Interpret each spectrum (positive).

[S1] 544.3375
peak_list = {55.0546: 2, 56.0500: 1, 60.0811: 1, 69.0702: 2, 71.0730: 2, 86.0967: (12, "C5H12N+"), 104.1072: (55, "C5H14NO+"), 185.0882: 1, 485.2642: (39, "C23H43NaO7P+ (C3H9N lost)"), 544.3379: (100, "C26H52NNaO7P+ precursor")}
Best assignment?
Likely formula C26H52NO7P ([M+Na]+, ion C26H52NNaO7P+). Class: Glycerophospholipids. tR 1107 s.

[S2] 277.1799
peak_list = {55.0547: (7, "C4H7+"), 57.0703: (22, "C4H9+"), 67.0545: (4, "C5H7+"), 81.0335: (5, "C5H5O+"), 81.0701: (6, "C6H9+"), 91.0542: (8, "C7H7+"), 93.0702: (7, "C7H9+"), 179.1072: (6, "C11H15O2+ (C6H10O lost)"), 235.1696: (22, "C15H23O2+ (C2H2O lost)"), 277.1800: (100, "C17H25O3+ precursor")}
Best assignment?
Ion formula C17H25O3+; adduct and structure open. tR 1107 s.

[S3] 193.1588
peak_list = {69.0701: (15, "C5H9+"), 93.0699: (13, "C7H9+"), 95.0492: (15, "C6H7O+ (C7H14 lost)"), 95.0856: (8, "C7H11+ (C6H10O lost)"), 109.0650: (49, "C7H9O+ (C6H12 lost)"), 119.0855: (10, "C9H11+ (C4H10O lost)"), 123.1171: (13, "C9H15+ (C4H6O lost)"), 133.1009: (8, "C10H13+ (C3H8O lost)"), 175.1476: (32, "C13H19+ (H2O lost)"), 193.1590: (100, "C13H21O+ precursor")}
Which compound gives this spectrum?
Ion formula C13H21O+; adduct and structure open. tR 1108 s.

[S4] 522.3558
peak_list = {60.0811: (11, "C3H10N+"), 71.0732: 5, 86.0966: (32, "C5H12N+"), 98.9840: (2, "H4O4P+"), 104.1072: (41, "C5H14NO+"), 124.9998: (21, "C2H6O4P+"), 184.0738: (32, "C5H15NO4P+"), 376.1373: 2, 504.3457: (8, "C26H51NO6P+ (H2O lost)"), 522.3559: (100, "C26H53NO7P+ precursor")}
Identity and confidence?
LPC 18:1, C26H52NO7P, [M+H]+; lysophosphatidylcholine by its class-specific fragments. Double-bond position and branching are not determined. tR 1113 s.

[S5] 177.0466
peak_list = {141.0702: (57, "C11H9+ (HCl lost)"), 142.0777: (29, "C11H10+•"), 166.9960: 6, 177.0470: (100, "C11H10Cl+ precursor")}
What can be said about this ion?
Likely formula C11H9Cl ([M+H]+, ion C11H10Cl+). tR 1115 s.
Candidates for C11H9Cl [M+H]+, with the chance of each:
1-chloro-2-methylnaphthalene, Cc1ccc2ccccc2c1Cl 0.23
3-chloro-9H-benzo[7]annulene, Clc1ccc2c(c1)C=CC=CC2 0.13
1-chloro-3-(3-methylbut-3-en-1-ynyl)benzene, C=C(C)C#Cc1cccc(Cl)c1 0.04
other 0.60

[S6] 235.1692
peak_list = {105.0700: (23, "C8H9+"), 119.0855: (28, "C9H11+"), 133.1012: (26, "C10H13+"), 143.0853: 13, 157.1012: (23, "C12H13+ (C3H10O2 lost)"), 175.1491: (12, "C13H19+ (C2H4O2 lost)"), 185.1330: (60, "C14H17+ (CH6O2 lost)"), 203.1430: (75, "C14H19O+ (CH4O lost)"), 217.1588: (30, "C15H21O+ (H2O lost)"), 235.1693: (100, "C15H23O2+ precursor")}
Identity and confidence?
Ion formula C15H23O2+; adduct and structure open. tR 1118 s.

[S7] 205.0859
peak_list = {57.0703: (12, "C4H9+"), 72.9373: 9, 113.9639: 23, 121.0285: (11, "C7H5O2+ (C5H8O lost)"), 131.0858: (8, "C10H11+ (C2H2O3 lost)"), 131.9745: 12, 145.1014: 8, 149.0235: (100, "C8H5O3+ (C4H8 lost)"), 154.9906: 7, 173.1326: 18}
What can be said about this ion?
Ion formula C12H13O3+; adduct and structure open. tR 1120 s.

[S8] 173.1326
peak_list = {91.0540: (13, "C7H7+ (C6H10 lost)"), 105.0699: (20, "C8H9+ (C5H8 lost)"), 119.0856: (8, "C9H11+ (C4H6 lost)"), 129.0702: (23, "C10H9+ (C3H8 lost)"), 131.0858: (82, "C10H11+ (C3H6 lost)"), 143.0856: (23, "C11H11+ (C2H6 lost)"), 144.0936: (10, "C11H12+•"), 145.1014: (62, "C11H13+ (C2H4 lost)"), 158.1092: (22, "C12H14+•"), 173.1327: (100, "C13H17+ precursor")}
Identity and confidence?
Ion formula C13H17+; adduct and structure open. tR 1121 s.

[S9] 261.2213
peak_list = {67.0545: (11, "C5H7+"), 79.0543: (12, "C6H7+"), 81.0699: (14, "C6H9+"), 91.0543: (10, "C7H7+"), 93.0700: (18, "C7H9+"), 107.0855: (12, "C8H11+"), 121.1011: (10, "C9H13+"), 135.1168: (10, "C10H15+"), 243.2112: (20, "C18H27+ (H2O lost)"), 261.2215: (100, "C18H29O+ precursor")}
Which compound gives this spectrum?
Ion formula C18H29O+; adduct and structure open. tR 1125 s.

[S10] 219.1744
peak_list = {91.0544: (10, "C7H7+"), 105.0698: (8, "C8H9+"), 129.0697: 14, 130.0777: (12, "C10H10+•"), 131.0857: (58, "C10H11+ (C5H12O lost)"), 143.0859: 32, 144.0935: (11, "C11H12+•"), 157.1013: (8, "C12H13+ (C3H10O lost)"), 159.1170: (80, "C12H15+ (C3H8O lost)"), 187.1482: (100, "C14H19+ (CH4O lost)")}
Best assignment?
Ion formula C15H23O+; adduct and structure open. tR 1128 s.

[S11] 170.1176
peak_list = {67.0544: (37, "C5H7+"), 79.0544: (63, "C6H7+ (C3H9NO2 lost)"), 92.0495: (47, "C6H6N+ (C3H10O2 lost)"), 93.0575: (63, "C6H7N+•"), 93.0701: (100, "C7H9+ (C2H7NO2 lost)"), 107.0858: (91, "C8H11+ (CH5NO2 lost)"), 125.0963: (41, "C8H13O+ (CH3NO lost)"), 135.0807: (95, "C9H11O+ (H2O + NH3 lost)"), 153.0909: (48, "C9H13O2+ (NH3 lost)"), 170.1179: (27, "C9H16NO2+ precursor")}
Identity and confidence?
Ion formula C9H16NO2+; adduct and structure open. tR 1129 s.

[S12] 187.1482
peak_list = {91.0543: (10, "C7H7+ (C7H12 lost)"), 129.0701: (12, "C10H9+ (C4H10 lost)"), 130.0776: 8, 131.0857: (81, "C10H11+ (C4H8 lost)"), 143.0857: (36, "C11H11+ (C3H8 lost)"), 144.0932: 8, 157.1018: (11, "C12H13+ (C2H6 lost)"), 158.1090: (17, "C12H14+•"), 159.1171: (82, "C12H15+ (C2H4 lost)"), 187.1484: (100, "C14H19+ precursor")}
What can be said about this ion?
Ion formula C14H19+; adduct and structure open. tR 1129 s.

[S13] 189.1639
peak_list = {105.0700: (11, "C8H9+ (C6H12 lost)"), 119.0861: (7, "C9H11+ (C5H10 lost)"), 131.0858: (8, "C10H11+ (C4H10 lost)"), 133.1014: (70, "C10H13+ (C4H8 lost)"), 145.1013: (15, "C11H13+ (C3H8 lost)"), 147.1171: (7, "C11H15+ (C3H6 lost)"), 159.1169: (9, "C12H15+ (C2H6 lost)"), 161.1330: (17, "C12H17+ (C2H4 lost)"), 187.1481: 4, 189.1641: (100, "C14H21+ precursor")}
Best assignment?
Ion formula C14H21+; adduct and structure open. tR 1134 s.
Candidates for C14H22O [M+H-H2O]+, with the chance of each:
2,6-Di-tert-butylphenol, CC(C)(C)c1cccc(C(C)(C)C)c1O 0.23
other 0.77

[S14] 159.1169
peak_list = {72.0445: 4, 91.0543: (12, "C7H7+ (C5H8 lost)"), 105.0701: (5, "C8H9+ (C4H6 lost)"), 117.0699: (4, "C9H9+ (C3H6 lost)"), 129.0699: (9, "C10H9+ (C2H6 lost)"), 130.0782: (12, "C10H10+•"), 131.0858: (100, "C10H11+ (C2H4 lost)"), 144.0935: 4, 159.1171: (81, "C12H15+ precursor")}
Which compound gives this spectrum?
Ion formula C12H15+; adduct and structure open. tR 1140 s.

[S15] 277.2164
peak_list = {67.0545: (15, "C5H7+"), 79.0544: (42, "C6H7+"), 81.0699: (16, "C6H9+"), 91.0543: (24, "C7H7+"), 93.0701: (46, "C7H9+"), 107.0858: (19, "C8H11+"), 121.1016: (19, "C9H13+"), 135.1171: (29, "C10H15+"), 149.1327: (14, "C11H17+"), 277.2167: (100, "C18H29O2+ precursor")}
Annotation?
Ion formula C18H29O2+; adduct and structure open. tR 1143 s.

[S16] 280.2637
peak_list = {55.0547: (34, "C4H7+"), 67.0545: (33, "C5H7+"), 69.0702: (35, "C5H9+"), 81.0701: (41, "C6H9+"), 83.0857: (25, "C6H11+"), 95.0857: (32, "C7H11+"), 109.1015: (15, "C8H13+"), 245.2270: (35, "C18H29+ (H2O + NH3 lost)"), 263.2372: (65, "C18H31O+ (NH3 lost)"), 280.2638: (100, "C18H34NO+ precursor")}
What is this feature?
Ion formula C18H34NO+; adduct and structure open. Class: Fatty Acyls. tR 1154 s.

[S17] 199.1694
peak_list = {55.0547: (15, "C4H7+"), 69.0701: (100, "C5H9+"), 74.0968: 5, 75.0881: 3, 81.9898: 4, 83.0855: (4, "C6H11+"), 111.1171: (81, "C8H15+ (C4H8O2 lost)"), 158.1543: 14, 175.1051: 4, 181.1162: 4}
Identity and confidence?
Ion formula C12H23O2+; adduct and structure open. tR 1159 s.
Candidates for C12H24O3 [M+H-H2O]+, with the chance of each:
CC(C)C(=O)OCC(C)(C)C(O)C(C)C 0.16
other 0.84

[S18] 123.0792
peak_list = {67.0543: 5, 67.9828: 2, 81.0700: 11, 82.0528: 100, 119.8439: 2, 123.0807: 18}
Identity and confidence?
Unassigned. tR 1160 s.

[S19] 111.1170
peak_list = {55.0547: (27, "C4H7+ (C4H8 lost)"), 57.0703: 2, 69.0702: (100, "C5H9+ (C3H6 lost)"), 70.0653: 3, 83.0859: 3, 88.0044: 31, 97.0098: 12}
Best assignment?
Ion formula C8H15+; adduct and structure open. tR 1161 s.

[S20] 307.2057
peak_list = {105.0704: (16, "C8H9+"), 119.0855: (11, "C9H11+"), 159.0804: (6, "C11H11O+"), 159.1173: (8, "C12H15+"), 219.1170: (10, "C17H15+ (C5H12O lost)"), 307.2064: (100, "C22H27O+ precursor")}
Which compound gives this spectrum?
Tentative composition C22H27O+. tR 1163 s.

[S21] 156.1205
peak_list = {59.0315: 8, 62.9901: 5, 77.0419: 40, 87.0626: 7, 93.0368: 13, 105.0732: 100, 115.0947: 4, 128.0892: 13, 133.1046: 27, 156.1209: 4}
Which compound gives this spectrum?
Unknown. tR 1172 s.

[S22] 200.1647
peak_list = {55.0547: (17, "C4H7+"), 67.0545: (54, "C5H7+"), 69.0701: (23, "C5H9+"), 71.0494: (20, "C4H7O+"), 81.0701: (100, "C6H9+"), 85.0650: (52, "C5H9O+"), 95.0857: (94, "C7H11+"), 147.1170: (49, "C11H15+ (2 H2O + NH3 lost)"), 165.1279: (39, "C11H17O+ (H2O + NH3 lost)"), 183.1384: (38, "C11H19O2+ (NH3 lost)")}
Best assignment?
Ion formula C11H22NO2+; adduct and structure open. tR 1176 s.

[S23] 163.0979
peak_list = {54.0344: (64, "C3H4N+"), 79.0544: (17, "C6H7+ (C2H4N4 lost)"), 81.0450: (54, "C4H5N2+ (C4H6N2 lost)"), 82.0528: 28, 95.0605: (17, "C5H7N2+ (C3H4N2 lost)"), 121.0763: (7, "C7H9N2+ (CH2N2 lost)"), 122.0714: (45, "C6H8N3+ (C2H3N lost)"), 123.0790: (40, "C6H9N3+•"), 136.0872: (16, "C7H10N3+ (HCN lost)"), 163.0984: (100, "C8H11N4+ precursor")}
Best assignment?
Ion formula C8H11N4+; adduct and structure open. tR 1177 s.

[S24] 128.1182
peak_list = {58.0656: (20, "C3H8N+ (C3H6N2 lost)"), 70.0654: (69, "C4H8N+ (C2H6N2 lost)"), 77.0420: 15, 85.0400: 11, 85.0763: (25, "C4H9N2+ (C2H5N lost)"), 86.0602: 22, 87.0919: (27, "C4H11N2+ (C2H3N lost)"), 105.0731: 9, 111.0920: (100, "C6H11N2+ (NH3 lost)"), 128.1184: (16, "C6H14N3+ precursor")}
Best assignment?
Likely formula C6H13N3 ([M+H]+, ion C6H14N3+). tR 1179 s.
Candidates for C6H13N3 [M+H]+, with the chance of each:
2-(2-methyl-4,5-dihydroimidazol-1-yl)ethanamine, CC1=NCCN1CCN 0.23
(2-methyl-1,4,5,6-tetrahydropyrimidin-6-yl)methanamine, CC1=NCCC(CN)N1 0.06
2,6-dimethyl-1,4,5,6-tetrahydropyrimidin-4-amine, CC1=NC(N)CC(C)N1 0.04
other 0.67

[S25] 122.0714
peak_list = {54.0343: (13, "C3H4N+ (C3H4N2 lost)"), 68.0497: (8, "C4H6N+ (C2H2N2 lost)"), 70.0656: 1, 80.0497: (1, "C5H6N+ (CH2N2 lost)"), 81.0449: (25, "C4H5N2+ (C2H3N lost)"), 82.0527: 9, 95.0605: (16, "C5H7N2+ (HCN lost)"), 105.0447: (3, "C6H5N2+ (NH3 lost)"), 107.0728: 2, 122.0715: (100, "C6H8N3+ precursor")}
Which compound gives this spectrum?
Ion formula C6H8N3+; adduct and structure open. tR 1182 s.

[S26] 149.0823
peak_list = {67.0294: (100, "C3H3N2+ (C4H6N2 lost)"), 68.0497: (13, "C4H6N+ (C3H3N3 lost)"), 81.0449: 4, 107.0606: (6, "C6H7N2+ (CH2N2 lost)"), 108.0684: (63, "C6H8N2+•"), 109.0636: 3, 121.0285: 4, 122.0717: (25, "C6H8N3+ (HCN lost)"), 140.0825: 4, 149.0824: (55, "C7H9N4+ precursor")}
What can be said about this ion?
Ion formula C7H9N4+; adduct and structure open. tR 1188 s.

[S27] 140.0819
peak_list = {56.0499: (7, "C3H6N+ (C3H4N2O lost)"), 57.0451: (7, "C2H5N2+ (C4H5NO lost)"), 57.9352: 7, 58.0292: (100, "C2H4NO+ (C4H6N2 lost)"), 81.0449: (6, "C4H5N2+ (C2H5NO lost)"), 98.0715: (34, "C4H8N3+ (C2H2O lost)"), 99.0556: (31, "C4H7N2O+ (C2H3N lost)"), 116.9721: 16, 122.0714: (18, "C6H8N3+ (H2O lost)"), 140.0820: (31, "C6H10N3O+ precursor")}
Annotation?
Ion formula C6H10N3O+; adduct and structure open. tR 1191 s.

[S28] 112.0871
peak_list = {54.0343: (2, "C3H4N+ (C2H6N2 lost)"), 68.0497: (4, "C4H6N+ (CH4N2 lost)"), 70.0654: (23, "C4H8N+ (CH2N2 lost)"), 71.0606: (14, "C3H7N2+ (C2H3N lost)"), 83.0857: 3, 85.0762: (10, "C4H9N2+ (HCN lost)"), 89.0020: 9, 95.0606: (9, "C5H7N2+ (NH3 lost)"), 98.0071: 5, 112.0872: (100, "C5H10N3+ precursor")}
What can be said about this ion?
Ion formula C5H10N3+; adduct and structure open. tR 1196 s.

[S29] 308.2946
peak_list = {55.0547: (17, "C4H7+"), 67.0547: (3, "C5H7+"), 69.0702: (13, "C5H9+"), 72.0446: (14, "C3H6NO+"), 81.0701: (6, "C6H9+"), 83.0857: (3, "C6H11+"), 108.8988: 3, 148.1274: 3, 245.2253: 3, 308.2950: (100, "C20H38NO+ precursor")}
Annotation?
Ion formula C20H38NO+; adduct and structure open. tR 1197 s.

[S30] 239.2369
peak_list = {55.0546: (11, "C4H7+"), 57.0704: (100, "C4H9+"), 67.0545: (22, "C5H7+"), 69.0701: (15, "C5H9+"), 71.0858: (63, "C5H11+"), 81.0700: (29, "C6H9+"), 83.0858: (18, "C6H11+"), 85.1013: (34, "C6H13+"), 95.0858: (44, "C7H11+"), 109.1015: (23, "C8H13+")}
Identity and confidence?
Ion formula C16H31O+; adduct and structure open. tR 1205 s.

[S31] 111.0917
peak_list = {56.0500: (3, "C3H6N+ (C3H5N lost)"), 68.0498: (6, "C4H6N+ (C2H5N lost)"), 70.0654: (35, "C4H8N+ (C2H3N lost)"), 71.0733: 1, 84.0811: (3, "C5H10N+ (HCN lost)"), 88.0044: 17, 94.0653: (5, "C6H8N+ (NH3 lost)"), 96.0684: 1, 97.0098: 10, 111.0919: (100, "C6H11N2+ precursor")}
Annotation?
Ion formula C6H11N2+; adduct and structure open. tR 1205 s.

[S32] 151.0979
peak_list = {68.0498: (22, "C4H6N+ (C3H5N3 lost)"), 69.0450: (12, "C3H5N2+ (C4H6N2 lost)"), 69.0575: 18, 82.0528: 10, 83.0604: (13, "C4H7N2+ (C3H4N2 lost)"), 87.0042: 16, 110.0715: (54, "C5H8N3+ (C2H3N lost)"), 111.0793: 100, 124.0870: (12, "C6H10N3+ (HCN lost)"), 151.0978: (65, "C7H11N4+ precursor")}
Annotation?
Ion formula C7H11N4+; adduct and structure open. tR 1210 s.

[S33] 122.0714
peak_list = {54.0343: (10, "C3H4N+ (C3H4N2 lost)"), 68.0498: (8, "C4H6N+ (C2H2N2 lost)"), 69.9086: 1, 79.0544: 1, 81.0450: (23, "C4H5N2+ (C2H3N lost)"), 82.0528: 9, 95.0606: (14, "C5H7N2+ (HCN lost)"), 105.0453: (2, "C6H5N2+ (NH3 lost)"), 107.0729: 4, 122.0715: (100, "C6H8N3+ precursor")}
Best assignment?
Ion formula C6H8N3+; adduct and structure open. tR 1210 s.

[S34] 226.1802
peak_list = {67.0545: (53, "C5H7+"), 79.0542: (40, "C6H7+"), 81.0701: (100, "C6H9+"), 95.0857: (79, "C7H11+"), 116.9721: 49, 117.9800: 44, 161.9697: 55, 173.1330: (88, "C13H17+ (2 H2O + NH3 lost)"), 209.1539: (44, "C13H21O2+ (NH3 lost)"), 226.1803: (86, "C13H24NO2+ precursor")}
What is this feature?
Ion formula C13H24NO2+; adduct and structure open. tR 1214 s.

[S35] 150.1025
peak_list = {51.9545: 3, 68.0496: (20, "C4H6N+ (C4H6N2 lost)"), 96.0783: 3, 109.0763: (49, "C6H9N2+ (C2H3N lost)"), 110.0841: 21, 123.0922: (5, "C7H11N2+ (HCN lost)"), 150.1027: (100, "C8H12N3+ precursor")}
What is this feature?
Ion formula C8H12N3+; adduct and structure open. tR 1214 s.

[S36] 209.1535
peak_list = {55.0547: (19, "C4H7+"), 67.0545: (59, "C5H7+"), 79.0544: (29, "C6H7+"), 81.0701: (92, "C6H9+"), 93.0700: (28, "C7H9+"), 95.0857: (79, "C7H11+"), 107.0856: (28, "C8H11+"), 173.1329: (42, "C13H17+ (2 H2O lost)"), 191.1433: (22, "C13H19O+ (H2O lost)"), 209.1540: (100, "C13H21O2+ precursor")}
What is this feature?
Ion formula C13H21O2+; adduct and structure open. tR 1228 s.

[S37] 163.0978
peak_list = {54.0343: (100, "C3H4N+"), 81.0450: (70, "C4H5N2+ (C4H6N2 lost)"), 82.0527: 60, 95.0607: (21, "C5H7N2+ (C3H4N2 lost)"), 107.0855: 18, 122.0714: (66, "C6H8N3+ (C2H3N lost)"), 123.0794: (48, "C6H9N3+•"), 136.0873: (18, "C7H10N3+ (HCN lost)"), 140.0820: 25, 163.0980: (96, "C8H11N4+ precursor")}
Which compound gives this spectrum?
Ion formula C8H11N4+; adduct and structure open. tR 1232 s.

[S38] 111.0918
peak_list = {56.0498: (3, "C3H6N+ (C3H5N lost)"), 68.0497: (8, "C4H6N+ (C2H5N lost)"), 70.0654: (37, "C4H8N+ (C2H3N lost)"), 78.9989: 2, 83.0605: (2, "C4H7N2+ (C2H4 lost)"), 88.0044: 23, 94.0654: (3, "C6H8N+ (NH3 lost)"), 96.0680: 2, 97.0098: 14, 111.0919: (100, "C6H11N2+ precursor")}
Best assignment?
Ion formula C6H11N2+; adduct and structure open. tR 1232 s.

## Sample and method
Source: Camellia sinensis
Acquired on: Thermo Q-Exactive Focus
Study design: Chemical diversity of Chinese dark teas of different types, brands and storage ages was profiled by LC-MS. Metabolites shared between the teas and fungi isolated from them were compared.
Sample metadata: factory: China Tuhsu Yunnan Tea Imp.&Exp. Co. Ltd Kunming Tea Factory; time: 3 years storage; material: dark tea leaves; treatment: Pu-erh tea
Dataset: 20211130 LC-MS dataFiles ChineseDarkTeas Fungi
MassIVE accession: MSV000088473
